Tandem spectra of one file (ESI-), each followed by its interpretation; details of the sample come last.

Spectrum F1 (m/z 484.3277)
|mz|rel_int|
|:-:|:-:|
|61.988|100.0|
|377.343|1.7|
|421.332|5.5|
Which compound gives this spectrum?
Ion formula C26H46NO7-; adduct and structure open. Confidence 0.92. CE 27.5.

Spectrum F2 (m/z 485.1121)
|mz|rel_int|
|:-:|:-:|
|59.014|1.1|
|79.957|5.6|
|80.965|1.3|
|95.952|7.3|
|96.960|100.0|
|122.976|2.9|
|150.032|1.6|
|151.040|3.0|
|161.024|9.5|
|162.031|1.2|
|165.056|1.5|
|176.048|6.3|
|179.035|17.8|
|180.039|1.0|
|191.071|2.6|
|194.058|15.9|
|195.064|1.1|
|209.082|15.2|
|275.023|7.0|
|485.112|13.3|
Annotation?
Likely formula C21H26O11S ([M-H]-, ion C21H25O11S-). Confidence 0.99. CE 27.5.
Annotated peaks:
m/z 485.112 C21H25O11S- (precursor)
m/z 275.023 C10H11O7S-
m/z 209.082 C11H13O4-
m/z 194.058 C10H10O4-•
m/z 179.035 C9H7O4-
m/z 161.024 C9H5O3-
m/z 96.960 HO4S-
Possible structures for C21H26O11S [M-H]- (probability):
COc1cc(C(OS(=O)(=O)O)C(CO)Oc2c(OC)cc(C=CCO)cc2OC)ccc1O (in silico) 0.06
COc1cc(C(O)C(COS(=O)(=O)O)Oc2c(OC)cc(C=CCO)cc2OC)ccc1O (in silico) 0.05
other 0.89

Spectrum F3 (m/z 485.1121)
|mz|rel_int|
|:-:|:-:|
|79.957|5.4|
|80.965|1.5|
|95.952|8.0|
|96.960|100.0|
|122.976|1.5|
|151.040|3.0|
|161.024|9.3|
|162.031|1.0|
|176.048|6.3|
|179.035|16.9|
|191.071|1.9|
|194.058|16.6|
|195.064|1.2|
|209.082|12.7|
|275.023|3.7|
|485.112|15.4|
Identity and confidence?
Likely formula C21H26O11S ([M-H]-, ion C21H25O11S-). Confidence 0.99. CE 27.5.
Annotated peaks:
m/z 485.112 C21H25O11S- (precursor)
m/z 209.082 C11H13O4-
m/z 194.058 C10H10O4-•
m/z 179.035 C9H7O4-
m/z 161.024 C9H5O3-
m/z 96.960 HO4S-
Possible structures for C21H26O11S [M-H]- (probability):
COc1cc(C(OS(=O)(=O)O)C(CO)Oc2c(OC)cc(C=CCO)cc2OC)ccc1O (in silico) 0.06
COc1cc(C(O)C(COS(=O)(=O)O)Oc2c(OC)cc(C=CCO)cc2OC)ccc1O (in silico) 0.05
other 0.89

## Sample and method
Study organism: Helianthus annuus
Instrument: Q Exactive
Dataset: Reference metabolome of Helianthus annuus, several tissues, redundant spectra removed
